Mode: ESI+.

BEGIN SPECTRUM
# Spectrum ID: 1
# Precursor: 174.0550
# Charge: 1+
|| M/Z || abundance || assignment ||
|| 91.054 || 1.4 ||  ||
|| 118.065 || 4.7 || C8H8N+ (C2O2 lost) ||
|| 118.967 || 2.2 ||  ||
|| 119.049 || 2.4 || C8H7O+ (C2HNO lost) ||
|| 120.045 || 2.3 || C7H6NO+ (C3H2O lost) ||
|| 130.966 || 2.1 ||  ||
|| 131.073 || 1.0 ||  ||
|| 132.965 || 0.8 ||  ||
|| 143.073 || 2.6 ||  ||
|| 144.081 || 1.1 ||  ||
|| 146.024 || 1.7 ||  ||
|| 146.060 || 36.6 || C9H8NO+ (CO lost) ||
|| 147.044 || 4.0 || C9H7O2+ (HCN lost) ||
|| 148.977 || 2.2 ||  ||
|| 150.975 || 1.0 ||  ||
|| 159.068 || 9.6 ||  ||
|| 174.055 || 100.0 || C10H8NO2+ precursor ||
END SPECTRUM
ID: The ion is C10H8NO2+. Confidence 1.00. Elutes at 6.4 min.
Possible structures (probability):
5-hydroxyindole-3-acetic acid, O=C(O)Cc1c[nH]c2ccc(O)cc12 as [M+H-H2O]+ (0.26)
2-aminonaphthalene-1,4-dione, NC1=CC(=O)c2ccccc2C1=O as [M+H]+ (0.05)
something else (0.69)

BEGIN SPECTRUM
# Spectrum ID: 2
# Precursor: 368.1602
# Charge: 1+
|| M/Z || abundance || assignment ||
|| 160.076 || 100.0 || C10H10NO+ ||
|| 164.071 || 6.8 || C9H10NO2+ ||
|| 189.102 || 32.7 || C11H13N2O+ ||
|| 192.066 || 6.3 || C10H10NO3+ ||
|| 209.092 || 2.2 ||  ||
|| 221.092 || 4.4 || C11H13N2O3+ ||
|| 368.160 || 48.6 || C20H22N3O4+ precursor ||
END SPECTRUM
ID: Likely formula C20H21N3O4 ([M+H]+, ion C20H22N3O4+). Confidence 0.92. Elutes at 6.5 min.

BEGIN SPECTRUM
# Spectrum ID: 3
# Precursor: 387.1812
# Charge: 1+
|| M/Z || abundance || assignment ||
|| 134.060 || 0.9 ||  ||
|| 146.060 || 0.9 ||  ||
|| 160.076 || 14.0 || C10H10NO+ ||
|| 172.076 || 3.0 || C11H10NO+ ||
|| 187.087 || 7.3 || C11H11N2O+ ||
|| 199.087 || 2.0 || C12H11N2O+ ||
|| 201.102 || 29.4 || C12H13N2O+ ||
|| 216.113 || 1.5 ||  ||
|| 226.098 || 1.1 ||  ||
|| 227.106 || 1.1 ||  ||
|| 228.113 || 39.6 || C13H14N3O+ ||
|| 240.113 || 17.6 || C14H14N3O+ ||
|| 242.129 || 0.9 ||  ||
|| 254.129 || 1.6 ||  ||
|| 344.139 || 3.0 || C21H18N3O2+ (C2H5N lost) ||
|| 370.155 || 7.9 || C23H20N3O2+ (NH3 lost) ||
|| 387.181 || 100.0 || C23H23N4O2+ precursor ||
END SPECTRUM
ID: Likely formula C23H22N4O2 ([M+H]+, ion C23H23N4O2+). Confidence 0.86. Elutes at 6.5 min.

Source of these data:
Species: Caenorhabditis elegans
Instrument: Q Exactive HF
This injection: genotype: wild type; strain: N2 (wild type); method: positive mode, MS2 top10; material: worm body (endo-metabolome)
Dataset: Serotonin biosynthesis and metabolism in C. elegans
